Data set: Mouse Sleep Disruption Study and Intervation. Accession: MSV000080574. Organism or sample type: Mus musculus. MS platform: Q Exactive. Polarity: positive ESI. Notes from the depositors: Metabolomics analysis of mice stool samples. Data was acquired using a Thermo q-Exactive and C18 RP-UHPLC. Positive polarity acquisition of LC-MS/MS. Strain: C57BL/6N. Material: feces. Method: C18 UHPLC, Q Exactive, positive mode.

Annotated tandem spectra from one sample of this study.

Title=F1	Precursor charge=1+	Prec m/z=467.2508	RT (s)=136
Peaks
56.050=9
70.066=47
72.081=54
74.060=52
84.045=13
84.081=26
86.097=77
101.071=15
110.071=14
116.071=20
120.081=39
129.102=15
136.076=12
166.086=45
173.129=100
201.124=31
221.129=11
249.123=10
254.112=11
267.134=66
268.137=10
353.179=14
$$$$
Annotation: C22H35N4O7+; most likely C22H34N4O7 as [M+H]+. No structure assigned. Likely class: Polypeptides. Estimated probability 0.93.
Peak formulas, by exact mass: 267.134 C13H19N2O4+; 249.123 C13H17N2O3+; 221.129 C12H17N2O2+; 201.124 C9H17N2O3+; 173.129 C8H17N2O2+; 166.086 C9H12NO2+; 136.076 C8H10NO+; 129.102 C6H13N2O+; 116.071 C5H10NO2+; 110.071 C5H8N3+; 101.071 C4H9N2O+; 86.097 C5H12N+; 84.081 C5H10N+; 84.045 C4H6NO+; 74.060 C3H8NO+; 72.081 C4H10N+; 70.066 C4H8N+; 56.050 C3H6N+

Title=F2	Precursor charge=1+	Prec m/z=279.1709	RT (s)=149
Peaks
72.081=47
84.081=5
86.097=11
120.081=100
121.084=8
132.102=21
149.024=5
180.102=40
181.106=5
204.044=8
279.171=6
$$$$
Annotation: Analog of Valylphenylalanine (CC(C)C(N)C(=O)NC(Cc1ccccc1)C(=O)O); mass difference +14.0157, +CH2. Formula C15H22N2O3, [M+H]+. The link is tentative.
Peak formulas, by exact mass: 279.171 C15H23N2O3+ (precursor); 180.102 C10H14NO2+ (C5H9NO lost); 86.097 C5H12N+; 72.081 C4H10N+

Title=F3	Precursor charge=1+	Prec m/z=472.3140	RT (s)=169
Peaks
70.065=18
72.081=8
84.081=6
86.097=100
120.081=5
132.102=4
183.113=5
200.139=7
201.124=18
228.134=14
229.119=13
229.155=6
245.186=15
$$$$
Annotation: Ion formula C22H42N5O6+; adduct and structure open. Estimated probability 0.93.
Peak formulas, by exact mass: 245.186 C12H25N2O3+; 229.155 C11H21N2O3+; 229.119 C10H17N2O4+; 228.134 C10H18N3O3+; 201.124 C9H17N2O3+; 200.139 C9H18N3O2+; 183.113 C9H15N2O2+; 132.102 C6H14NO2+; 86.097 C5H12N+; 84.081 C5H10N+; 72.081 C4H10N+; 70.065 C4H8N+

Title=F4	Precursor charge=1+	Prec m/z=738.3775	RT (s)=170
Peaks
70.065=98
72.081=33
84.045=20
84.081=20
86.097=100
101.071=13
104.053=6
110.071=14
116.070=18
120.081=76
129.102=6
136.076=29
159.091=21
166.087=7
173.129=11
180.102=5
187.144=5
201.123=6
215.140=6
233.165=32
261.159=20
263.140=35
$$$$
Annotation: Ion formula C37H52N7O9+; adduct and structure open. Likely class: Carboxylic acids and derivatives. Estimated probability 0.98.
Peak formulas, by exact mass: 263.140 C14H19N2O3+; 261.159 C15H21N2O2+; 233.165 C14H21N2O+; 215.140 C10H19N2O3+; 201.123 C9H17N2O3+; 187.144 C9H19N2O2+; 180.102 C10H14NO2+; 173.129 C8H17N2O2+; 166.087 C9H12NO2+; 159.091 C10H11N2+; 136.076 C8H10NO+; 129.102 C6H13N2O+; 116.070 C5H10NO2+; 110.071 C5H8N3+; 101.071 C4H9N2O+; 86.097 C5H12N+; 84.081 C5H10N+; 84.045 C4H6NO+; 72.081 C4H10N+; 70.065 C4H8N+

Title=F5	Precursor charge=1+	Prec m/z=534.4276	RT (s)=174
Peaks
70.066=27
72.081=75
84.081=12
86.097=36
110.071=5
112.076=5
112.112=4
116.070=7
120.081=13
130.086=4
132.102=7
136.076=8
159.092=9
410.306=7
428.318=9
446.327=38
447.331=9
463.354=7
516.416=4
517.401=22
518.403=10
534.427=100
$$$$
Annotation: C31H56N3O4+; most likely C31H55N3O4 as [M+H]+. No structure assigned. Estimated probability 0.92.
Peak formulas, by exact mass: 534.427 C31H56N3O4+ (precursor); 517.401 C31H53N2O4+ (NH3 lost); 516.416 C31H54N3O3+ (H2O lost); 463.354 C27H47N2O4+ (C4H9N lost); 446.327 C27H44NO4+ (C4H12N2 lost); 159.092 C10H11N2+; 136.076 C8H10NO+; 132.102 C6H14NO2+; 130.086 C6H12NO2+; 116.070 C5H10NO2+; 112.112 C7H14N+; 112.076 C6H10NO+; 110.071 C5H8N3+; 86.097 C5H12N+; 84.081 C5H10N+; 72.081 C4H10N+; 70.066 C4H8N+
Candidates for C31H55N3O4 [M+H]+, with the chance of each: CC(CCC(=O)NCCCNCCCCN)C1CCC2C3C(=O)C(O)C4CC(O)CCC4(C)C3CCC12C (in silico) (0.13); something else (0.87)

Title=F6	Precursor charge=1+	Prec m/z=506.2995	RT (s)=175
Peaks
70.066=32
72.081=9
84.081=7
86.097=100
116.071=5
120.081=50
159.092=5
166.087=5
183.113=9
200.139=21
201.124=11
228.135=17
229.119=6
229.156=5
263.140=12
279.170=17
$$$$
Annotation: C25H40N5O6+; most likely C25H39N5O6 as [M+H]+. No structure assigned. Likely class: Polypeptides. Estimated probability 0.91.
Peak formulas, by exact mass: 279.170 C15H23N2O3+; 263.140 C14H19N2O3+; 229.156 C11H21N2O3+; 229.119 C10H17N2O4+; 228.135 C10H18N3O3+; 201.124 C9H17N2O3+; 200.139 C9H18N3O2+; 183.113 C9H15N2O2+; 166.087 C9H12NO2+; 159.092 C10H11N2+; 116.071 C5H10NO2+; 86.097 C5H12N+; 84.081 C5H10N+; 72.081 C4H10N+; 70.066 C4H8N+

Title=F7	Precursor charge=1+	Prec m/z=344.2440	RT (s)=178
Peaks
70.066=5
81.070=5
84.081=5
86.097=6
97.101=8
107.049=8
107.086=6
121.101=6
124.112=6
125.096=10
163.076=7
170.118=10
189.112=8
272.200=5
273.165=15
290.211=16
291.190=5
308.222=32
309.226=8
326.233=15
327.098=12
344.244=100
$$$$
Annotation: Ion formula C18H34NO5+; adduct and structure open. Estimated probability 0.92.
Peak formulas, by exact mass: 344.244 C18H34NO5+ (precursor); 326.233 C18H32NO4+ (H2O lost); 308.222 C18H30NO3+ (2 H2O lost); 290.211 C18H28NO2+ (3 H2O lost); 272.200 C18H26NO+ (H8O4 lost); 189.112 C9H17O4+; 170.118 C9H16NO2+; 163.076 C10H11O2+; 125.096 C8H13O+; 124.112 C8H14N+; 121.101 C9H13+; 107.086 C8H11+; 107.049 C7H7O+; 97.101 C7H13+; 86.097 C5H12N+; 84.081 C5H10N+; 81.070 C6H9+; 70.066 C4H8N+

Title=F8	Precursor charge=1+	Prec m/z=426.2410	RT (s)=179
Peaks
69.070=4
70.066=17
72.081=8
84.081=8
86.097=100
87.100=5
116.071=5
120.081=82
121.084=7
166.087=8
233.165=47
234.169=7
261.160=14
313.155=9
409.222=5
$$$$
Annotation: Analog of H-Leu-Phe-OH (CC(C)CC(N)C(=O)NC(Cc1ccccc1)C(=O)O); mass difference +147.0684, +C9H9NO. Ion C24H32N3O4+, neutral C24H31N3O4. Probably a phenylalanine residue added; the site is not known. The link is tentative.
Peak formulas, by exact mass: 313.155 C18H21N2O3+; 233.165 C14H21N2O+; 166.087 C9H12NO2+; 116.071 C5H10NO2+; 86.097 C5H12N+; 84.081 C5H10N+; 72.081 C4H10N+; 70.066 C4H8N+; 69.070 C5H9+

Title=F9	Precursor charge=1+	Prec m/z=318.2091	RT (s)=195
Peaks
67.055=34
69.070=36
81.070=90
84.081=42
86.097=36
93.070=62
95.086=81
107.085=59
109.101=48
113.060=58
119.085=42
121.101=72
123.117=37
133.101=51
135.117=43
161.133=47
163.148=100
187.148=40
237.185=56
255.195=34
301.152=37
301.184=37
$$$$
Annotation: Ion formula C16H32NO3S+; adduct and structure open. Estimated probability 0.91.
Peak formulas, by exact mass: 301.184 C16H29O3S+ (NH3 lost); 255.195 C15H27O3+ (CH5NS lost); 237.185 C15H25O2+ (CH7NOS lost); 187.148 C14H19+; 163.148 C12H19+; 161.133 C12H17+; 135.117 C10H15+; 133.101 C10H13+; 123.117 C9H15+; 121.101 C9H13+; 119.085 C9H11+; 113.060 C6H9O2+; 109.101 C8H13+; 107.085 C8H11+; 95.086 C7H11+; 93.070 C7H9+; 81.070 C6H9+; 69.070 C5H9+; 67.055 C5H7+

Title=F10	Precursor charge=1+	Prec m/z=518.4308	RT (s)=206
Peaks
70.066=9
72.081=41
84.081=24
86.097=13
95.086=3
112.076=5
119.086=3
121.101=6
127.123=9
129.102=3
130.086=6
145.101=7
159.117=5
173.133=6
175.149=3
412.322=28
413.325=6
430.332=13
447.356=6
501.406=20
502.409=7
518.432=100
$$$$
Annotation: C31H56N3O3+; most likely C31H55N3O3 as [M+H]+. No structure assigned. Estimated probability 0.92.
Peak formulas, by exact mass: 518.432 C31H56N3O3+ (precursor); 501.406 C31H53N2O3+ (NH3 lost); 447.356 C27H47N2O3+ (C4H9N lost); 430.332 C27H44NO3+ (C4H12N2 lost); 175.149 C13H19+; 173.133 C13H17+; 159.117 C12H15+; 145.101 C11H13+; 130.086 C6H12NO2+; 129.102 C6H13N2O+; 127.123 C7H15N2+; 121.101 C9H13+; 119.086 C9H11+; 112.076 C6H10NO+; 95.086 C7H11+; 86.097 C5H12N+; 84.081 C5H10N+; 72.081 C4H10N+; 70.066 C4H8N+
Candidates for C31H55N3O3 [M+H]+, with the chance of each: CC(=CCC(=O)NCCCNCCCCN)C1CCC2C3C(O)CC4CC(O)CCC4(C)C3CCC12C (in silico) (0.10); something else (0.90)

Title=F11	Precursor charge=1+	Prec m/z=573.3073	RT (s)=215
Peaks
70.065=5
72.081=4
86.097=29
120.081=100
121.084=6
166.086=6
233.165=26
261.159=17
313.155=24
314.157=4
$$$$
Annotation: C33H41N4O5+; most likely C33H40N4O5 as [M+H]+. No structure assigned. Likely class: Polypeptides. Estimated probability 0.94.
Peak formulas, by exact mass: 313.155 C18H21N2O3+; 261.159 C15H21N2O2+; 233.165 C14H21N2O+; 166.086 C9H12NO2+; 86.097 C5H12N+; 72.081 C4H10N+; 70.065 C4H8N+
Candidates for C33H40N4O5 [M+H]+, with the chance of each: CCC(C)C(NC(=O)C(N)Cc1ccccc1)C(=O)NC(Cc1ccccc1)C(=O)NC(Cc1ccccc1)C(=O)O (in silico) (0.06); CC(C)CC(N)C(=O)NC(Cc1ccccc1)C(=O)NC(Cc1ccccc1)C(=O)NC(Cc1ccccc1)C(=O)O (in silico) (0.05); something else (0.89)

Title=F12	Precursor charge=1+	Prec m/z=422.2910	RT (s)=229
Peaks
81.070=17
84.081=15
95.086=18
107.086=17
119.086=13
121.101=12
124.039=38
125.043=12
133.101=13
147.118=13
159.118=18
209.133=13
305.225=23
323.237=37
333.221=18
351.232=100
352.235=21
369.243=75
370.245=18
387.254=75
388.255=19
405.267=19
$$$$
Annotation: Ion formula C24H40NO5+; adduct and structure open. Estimated probability 1.00.
Peak formulas, by exact mass: 387.254 C24H35O4+ (H2O + NH3 lost); 369.243 C24H33O3+ (2 H2O + NH3 lost); 351.232 C24H31O2+ (H9NO3 lost); 333.221 C24H29O+ (H11NO4 lost); 323.237 C23H31O+ (CH9NO4 lost); 305.225 C23H29+; 209.133 C16H17+; 159.118 C12H15+; 147.118 C11H15+; 133.101 C10H13+; 121.101 C9H13+; 119.086 C9H11+; 107.086 C8H11+; 95.086 C7H11+; 81.070 C6H9+

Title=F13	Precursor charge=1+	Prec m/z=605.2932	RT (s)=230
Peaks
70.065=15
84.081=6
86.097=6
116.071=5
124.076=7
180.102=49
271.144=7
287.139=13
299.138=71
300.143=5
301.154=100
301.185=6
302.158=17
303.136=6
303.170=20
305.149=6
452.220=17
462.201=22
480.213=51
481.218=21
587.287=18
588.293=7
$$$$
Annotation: C33H41N4O7+; most likely C33H40N4O7 as [M+H]+. No structure assigned. Likely class: Tetrapyrroles and derivatives. Estimated probability 0.91.
Peak formulas, by exact mass: 587.287 C33H39N4O6+ (H2O lost); 480.213 C26H30N3O6+; 462.201 C26H28N3O5+; 305.149 C16H21N2O4+; 303.170 C17H23N2O3+; 301.154 C17H21N2O3+; 299.138 C17H19N2O3+; 287.139 C16H19N2O3+; 271.144 C16H19N2O2+; 180.102 C10H14NO2+; 124.076 C7H10NO+; 116.071 C5H10NO2+; 86.097 C5H12N+; 84.081 C5H10N+; 70.065 C4H8N+

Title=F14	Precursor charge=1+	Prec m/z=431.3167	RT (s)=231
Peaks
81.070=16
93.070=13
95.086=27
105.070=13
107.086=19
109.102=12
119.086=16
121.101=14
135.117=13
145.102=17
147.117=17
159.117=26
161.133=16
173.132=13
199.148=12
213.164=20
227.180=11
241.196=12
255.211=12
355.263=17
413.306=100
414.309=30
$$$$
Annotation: [M+H-2H2O]+ of C27H46O6: CC(CCCC(CO)C(=O)O)C1CCC2C3C(O)CC4CC(O)CCC4(C)C3CC(O)C12C, or an isomer much like it. Likely class: Steroids and steroid derivatives. Estimated probability 0.90.
Peak formulas, by exact mass: 413.306 C27H41O3+ (H2O lost); 355.263 C24H35O2+ (C3H8O2 lost); 255.211 C19H27+; 241.196 C18H25+; 227.180 C17H23+; 213.164 C16H21+; 199.148 C15H19+; 173.132 C13H17+; 161.133 C12H17+; 159.117 C12H15+; 147.117 C11H15+; 145.102 C11H13+; 135.117 C10H15+; 121.101 C9H13+; 119.086 C9H11+; 109.102 C8H13+; 107.086 C8H11+; 105.070 C8H9+; 95.086 C7H11+; 93.070 C7H9+; 81.070 C6H9+
Candidates for C27H46O6 [M+H-2H2O]+, with the chance of each: CC(CCCC(CO)C(=O)O)C1CCC2C3C(O)CC4CC(O)CCC4(C)C3CC(O)C12C (0.32); CC(CCC(O)C(C)C(=O)O)C1CCC2C3C(O)CC4CC(O)CCC4(C)C3CC(O)C12C (0.07); CC(CC(O)CC(C)C1CCC2C3C(O)CC4CC(O)CCC4(C)C3CC(O)C12C)C(=O)O (0.04); something else (0.57)

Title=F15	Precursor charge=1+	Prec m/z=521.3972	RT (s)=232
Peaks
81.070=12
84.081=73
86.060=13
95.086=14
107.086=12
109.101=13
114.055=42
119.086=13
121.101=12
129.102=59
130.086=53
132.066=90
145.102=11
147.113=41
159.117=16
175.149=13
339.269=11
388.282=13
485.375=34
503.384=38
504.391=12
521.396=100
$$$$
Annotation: C30H53N2O5+; most likely C30H52N2O5 as [M+H]+. No structure assigned. Estimated probability 0.94.
Peak formulas, by exact mass: 521.396 C30H53N2O5+ (precursor); 504.391 C30H52N2O4+•; 503.384 C30H51N2O4+ (H2O lost); 485.375 C30H49N2O3+ (2 H2O lost); 175.149 C13H19+; 159.117 C12H15+; 147.113 C6H15N2O2+; 145.102 C11H13+; 132.066 C5H10NO3+; 130.086 C6H12NO2+; 129.102 C6H13N2O+; 121.101 C9H13+; 119.086 C9H11+; 114.055 C5H8NO2+; 109.101 C8H13+; 107.086 C8H11+; 95.086 C7H11+; 86.060 C4H8NO+; 84.081 C5H10N+; 81.070 C6H9+

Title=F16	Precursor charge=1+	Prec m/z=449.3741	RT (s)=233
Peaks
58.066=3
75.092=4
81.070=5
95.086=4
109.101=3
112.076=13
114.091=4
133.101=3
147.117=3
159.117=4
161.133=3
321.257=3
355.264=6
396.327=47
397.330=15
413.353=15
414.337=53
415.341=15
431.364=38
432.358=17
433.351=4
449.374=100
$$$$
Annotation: C27H49N2O3+; most likely C27H48N2O3 as [M+H]+. No structure assigned. Likely class: Steroids and steroid derivatives. Estimated probability 0.80.
Peak formulas, by exact mass: 449.374 C27H49N2O3+ (precursor); 431.364 C27H47N2O2+ (H2O lost); 414.337 C27H44NO2+ (H2O + NH3 lost); 413.353 C27H45N2O+ (2 H2O lost); 396.327 C27H42NO+ (2 H2O + NH3 lost); 321.257 C24H33+; 161.133 C12H17+; 159.117 C12H15+; 147.117 C11H15+; 133.101 C10H13+; 114.091 C6H12NO+; 112.076 C6H10NO+; 109.101 C8H13+; 95.086 C7H11+; 81.070 C6H9+; 75.092 C3H11N2+; 58.066 C3H8N+
Candidates for C27H48N2O3 [M+H]+, with the chance of each: CC(CCC(=O)NCCCN)C1CCC2C3CCC4CC(O)CCC4(C)C3CC(O)C12C (in silico) (0.05); CC(CCC(=O)NCCCN)C1CCC2C3CC(O)C4CC(O)CCC4(C)C3CCC12C (in silico) (0.05); something else (0.90)

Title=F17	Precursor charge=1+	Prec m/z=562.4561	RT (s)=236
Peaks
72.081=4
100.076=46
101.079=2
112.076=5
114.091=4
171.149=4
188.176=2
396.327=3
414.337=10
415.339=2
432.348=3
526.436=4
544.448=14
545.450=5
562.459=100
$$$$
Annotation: C33H60N3O4+; most likely C33H59N3O4 as [M+H]+. No structure assigned. Estimated probability 0.93.
Peak formulas, by exact mass: 562.459 C33H60N3O4+ (precursor); 544.448 C33H58N3O3+ (H2O lost); 526.436 C33H56N3O2+ (2 H2O lost); 432.348 C27H46NO3+; 414.337 C27H44NO2+; 188.176 C9H22N3O+; 171.149 C9H19N2O+; 114.091 C6H12NO+; 112.076 C6H10NO+; 100.076 C5H10NO+; 72.081 C4H10N+
Candidates for C33H59N3O4 [M+H]+, with the chance of each: CC(=O)NCCCCNCCCNC(=O)CCC(C)C1CCC2C3CCC4CC(O)CCC4(C)C3CC(O)C12C (0.30); CC(=O)NCCCCNCCCNC(=O)CCC(C)C1CCC2C3CC(O)C4CC(O)CCC4(C)C3CCC12C (0.13); N-acetyl-spermidine-CDCA, CC(=O)NCCCCNCCCNC(=O)CCC(C)C1CCC2C3C(O)CC4CC(O)CCC4(C)C3CCC12C (0.12); something else (0.45)

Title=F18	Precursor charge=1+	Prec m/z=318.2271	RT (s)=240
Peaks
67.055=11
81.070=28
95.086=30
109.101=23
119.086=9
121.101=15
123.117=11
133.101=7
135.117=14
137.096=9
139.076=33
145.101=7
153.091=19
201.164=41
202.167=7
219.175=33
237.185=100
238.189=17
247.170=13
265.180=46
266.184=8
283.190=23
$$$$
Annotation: Ion formula C16H32NO5+; adduct and structure open. Estimated probability 1.00.
Peak formulas, by exact mass: 283.190 C16H27O4+ (H2O + NH3 lost); 265.180 C16H25O3+ (2 H2O + NH3 lost); 247.170 C16H23O2+ (H9NO3 lost); 237.185 C15H25O2+ (CH7NO3 lost); 219.175 C15H23O+ (CH9NO4 lost); 201.164 C15H21+; 153.091 C9H13O2+; 145.101 C11H13+; 139.076 C8H11O2+; 137.096 C9H13O+; 135.117 C10H15+; 133.101 C10H13+; 123.117 C9H15+; 121.101 C9H13+; 119.086 C9H11+; 109.101 C8H13+; 95.086 C7H11+; 81.070 C6H9+; 67.055 C5H7+

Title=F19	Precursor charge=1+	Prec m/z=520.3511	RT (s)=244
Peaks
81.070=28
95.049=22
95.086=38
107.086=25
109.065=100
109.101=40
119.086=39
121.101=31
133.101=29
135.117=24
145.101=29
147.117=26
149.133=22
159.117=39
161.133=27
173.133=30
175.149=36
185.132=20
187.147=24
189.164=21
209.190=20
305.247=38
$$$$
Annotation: Level 4: C26H50NO9+.
Peak formulas, by exact mass: 209.190 C14H25O+; 189.164 C14H21+; 187.147 C14H19+; 185.132 C14H17+; 175.149 C13H19+; 173.133 C13H17+; 161.133 C12H17+; 159.117 C12H15+; 149.133 C11H17+; 147.117 C11H15+; 145.101 C11H13+; 135.117 C10H15+; 133.101 C10H13+; 121.101 C9H13+; 119.086 C9H11+; 109.101 C8H13+; 109.065 C7H9O+; 107.086 C8H11+; 95.086 C7H11+; 95.049 C6H7O+; 81.070 C6H9+

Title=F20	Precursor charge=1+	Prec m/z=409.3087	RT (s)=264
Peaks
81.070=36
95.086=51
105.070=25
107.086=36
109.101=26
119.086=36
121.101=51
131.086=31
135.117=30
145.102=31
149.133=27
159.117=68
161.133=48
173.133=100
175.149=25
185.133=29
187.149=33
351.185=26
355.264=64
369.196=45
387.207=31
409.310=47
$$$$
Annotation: Tentative composition C28H41O2+. Another ion of the same compound would help confirm this. Estimated probability 0.86.
Peak formulas, by exact mass: 409.310 C28H41O2+ (precursor); 355.264 C24H35O2+ (C4H6 lost); 187.149 C14H19+; 185.133 C14H17+; 175.149 C13H19+; 173.133 C13H17+; 161.133 C12H17+; 159.117 C12H15+; 149.133 C11H17+; 145.102 C11H13+; 135.117 C10H15+; 131.086 C10H11+; 121.101 C9H13+; 119.086 C9H11+; 109.101 C8H13+; 107.086 C8H11+; 105.070 C8H9+; 95.086 C7H11+; 81.070 C6H9+

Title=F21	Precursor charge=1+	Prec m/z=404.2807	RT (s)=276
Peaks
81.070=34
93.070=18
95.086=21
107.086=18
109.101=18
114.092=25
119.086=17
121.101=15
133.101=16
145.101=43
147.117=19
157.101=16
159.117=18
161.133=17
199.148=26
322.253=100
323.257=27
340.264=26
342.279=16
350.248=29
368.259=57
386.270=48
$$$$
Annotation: C24H38NO4+; most likely C24H37NO4 as [M+H]+. No structure assigned. Likely class: Steroids and steroid derivatives. Estimated probability 0.92.
Peak formulas, by exact mass: 386.270 C24H36NO3+ (H2O lost); 368.259 C24H34NO2+ (2 H2O lost); 350.248 C24H32NO+ (3 H2O lost); 342.279 C23H36NO+ (CH2O3 lost); 340.264 C23H34NO+ (CH2O2 + H2O lost); 322.253 C23H32N+ (CH6O4 lost); 199.148 C15H19+; 161.133 C12H17+; 159.117 C12H15+; 157.101 C12H13+; 147.117 C11H15+; 145.101 C11H13+; 133.101 C10H13+; 121.101 C9H13+; 119.086 C9H11+; 114.092 C6H12NO+; 109.101 C8H13+; 107.086 C8H11+; 95.086 C7H11+; 93.070 C7H9+; 81.070 C6H9+

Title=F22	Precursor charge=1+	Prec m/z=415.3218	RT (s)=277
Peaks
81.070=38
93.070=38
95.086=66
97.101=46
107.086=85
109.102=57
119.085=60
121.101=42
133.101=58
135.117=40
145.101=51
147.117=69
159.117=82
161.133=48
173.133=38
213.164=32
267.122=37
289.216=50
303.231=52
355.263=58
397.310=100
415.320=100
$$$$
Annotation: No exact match. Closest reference: Latimerol, CC(CCCC(CO)CO)C1CCC2C3C(O)CC4CC(O)CCC4(C)C3CC(O)C12C ([M+H-2H2O]+ 417.3363), shifted by -2.0157 (-H2). Ion formula C27H43O3+. The link is tentative.
Peak formulas, by exact mass: 415.320 C27H43O3+ (precursor); 397.310 C27H41O2+ (H2O lost); 303.231 C20H31O2+; 289.216 C19H29O2+; 213.164 C16H21+; 173.133 C13H17+; 161.133 C12H17+; 159.117 C12H15+; 147.117 C11H15+; 145.101 C11H13+; 135.117 C10H15+; 133.101 C10H13+; 121.101 C9H13+; 119.085 C9H11+; 109.102 C8H13+; 107.086 C8H11+; 95.086 C7H11+; 93.070 C7H9+

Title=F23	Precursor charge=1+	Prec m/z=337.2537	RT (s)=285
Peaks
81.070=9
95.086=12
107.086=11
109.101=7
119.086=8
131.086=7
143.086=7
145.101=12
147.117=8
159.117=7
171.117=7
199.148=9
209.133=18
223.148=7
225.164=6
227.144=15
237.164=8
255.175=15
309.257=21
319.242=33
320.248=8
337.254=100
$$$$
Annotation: Ion formula C24H33O+; adduct and structure open. Estimated probability 0.90.
Peak formulas, by exact mass: 337.254 C24H33O+ (precursor); 319.242 C24H31+ (H2O lost); 309.257 C23H33+ (CO lost); 255.175 C18H23O+ (C6H10 lost); 237.164 C18H21+; 227.144 C16H19O+; 225.164 C17H21+; 223.148 C17H19+; 209.133 C16H17+; 199.148 C15H19+; 171.117 C13H15+; 159.117 C12H15+; 147.117 C11H15+; 145.101 C11H13+; 143.086 C11H11+; 131.086 C10H11+; 119.086 C9H11+; 109.101 C8H13+; 107.086 C8H11+; 95.086 C7H11+; 81.070 C6H9+

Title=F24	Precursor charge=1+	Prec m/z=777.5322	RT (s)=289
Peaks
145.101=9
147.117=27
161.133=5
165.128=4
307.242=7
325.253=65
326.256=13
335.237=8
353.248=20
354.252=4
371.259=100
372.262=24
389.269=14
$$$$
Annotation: Ion formula C48H73O8+; adduct and structure open. Likely class: Steroids and steroid derivatives. Estimated probability 1.00.
Peak formulas, by exact mass: 389.269 C24H37O4+; 371.259 C24H35O3+; 353.248 C24H33O2+; 335.237 C24H31O+; 325.253 C23H33O+; 307.242 C23H31+; 165.128 C11H17O+; 161.133 C12H17+; 147.117 C11H15+; 145.101 C11H13+

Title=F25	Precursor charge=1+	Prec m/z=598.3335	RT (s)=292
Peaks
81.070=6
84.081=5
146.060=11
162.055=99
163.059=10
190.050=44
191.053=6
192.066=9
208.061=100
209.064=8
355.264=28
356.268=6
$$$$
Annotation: Unknown.

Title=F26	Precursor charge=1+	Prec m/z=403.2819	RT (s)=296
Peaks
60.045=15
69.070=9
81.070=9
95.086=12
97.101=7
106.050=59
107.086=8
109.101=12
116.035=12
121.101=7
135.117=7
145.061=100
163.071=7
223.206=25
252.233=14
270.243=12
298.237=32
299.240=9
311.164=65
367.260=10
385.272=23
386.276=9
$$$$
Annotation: C20H39N2O6+; most likely C20H38N2O6 as [M+H]+. No structure assigned. Likely class: Carboxylic acids and derivatives. Estimated probability 0.98.
Peak formulas, by exact mass: 385.272 C20H37N2O5+ (H2O lost); 367.260 C20H35N2O4+ (2 H2O lost); 298.237 C17H32NO3+; 270.243 C16H32NO2+; 252.233 C16H30NO+; 223.206 C15H27O+; 163.071 C5H11N2O4+; 145.061 C5H9N2O3+; 135.117 C10H15+; 121.101 C9H13+; 116.035 C4H6NO3+; 109.101 C8H13+; 107.086 C8H11+; 106.050 C3H8NO3+; 97.101 C7H13+; 95.086 C7H11+; 81.070 C6H9+; 69.070 C5H9+; 60.045 C2H6NO+
Candidates for C20H38N2O6 [M+H]+, with the chance of each: CCCCCCCCCCCCC(O)CC(=O)NCC(=O)NC(CO)C(=O)O (in silico) (0.08); CC(C)CCCCCCCCCC(O)CC(=O)NCC(=O)NC(CO)C(=O)O (in silico) (0.07); something else (0.85)

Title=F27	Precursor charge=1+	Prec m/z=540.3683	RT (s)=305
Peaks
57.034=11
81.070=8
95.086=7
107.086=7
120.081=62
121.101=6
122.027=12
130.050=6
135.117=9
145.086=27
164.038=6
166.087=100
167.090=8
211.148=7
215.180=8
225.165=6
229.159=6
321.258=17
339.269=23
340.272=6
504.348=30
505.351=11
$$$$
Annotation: Level 2: Phe-DCA | C33H49NO5 | [M+H]+ | CC(CCC(=O)NC(Cc1ccccc1)C(=O)O)C1CCC2C3CCC4CC(O)CCC4(C)C3CC(O)C12C The spectrum does not separate it from Phe-HDCA (CC(CCC(=O)NC(Cc1ccccc1)C(=O)O)C1CCC2C3CC(O)C4CC(O)CCC4(C)C3CCC12C).
Peak formulas, by exact mass: 504.348 C33H46NO3+ (2 H2O lost); 339.269 C24H35O+; 321.258 C24H33+; 229.159 C16H21O+; 225.165 C17H21+; 215.180 C16H23+; 211.148 C16H19+; 166.087 C9H12NO2+; 135.117 C10H15+; 121.101 C9H13+; 107.086 C8H11+; 95.086 C7H11+; 81.070 C6H9+

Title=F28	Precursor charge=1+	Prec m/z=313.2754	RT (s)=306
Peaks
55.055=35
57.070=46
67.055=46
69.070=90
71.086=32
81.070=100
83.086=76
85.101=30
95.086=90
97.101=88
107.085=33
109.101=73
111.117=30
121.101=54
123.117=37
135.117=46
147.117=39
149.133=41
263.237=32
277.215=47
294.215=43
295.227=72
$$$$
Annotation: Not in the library, but it fragments like FA 18:1 offset by +30.0106 = +CH2O. So [M+H]+ of C19H36O3. Treat the relationship as a lead only.
Peak formulas, by exact mass: 149.133 C11H17+; 147.117 C11H15+; 135.117 C10H15+; 123.117 C9H15+; 121.101 C9H13+; 111.117 C8H15+; 109.101 C8H13+; 107.085 C8H11+; 97.101 C7H13+; 95.086 C7H11+; 85.101 C6H13+; 83.086 C6H11+; 81.070 C6H9+; 71.086 C5H11+; 69.070 C5H9+; 67.055 C5H7+; 57.070 C4H9+; 55.055 C4H7+
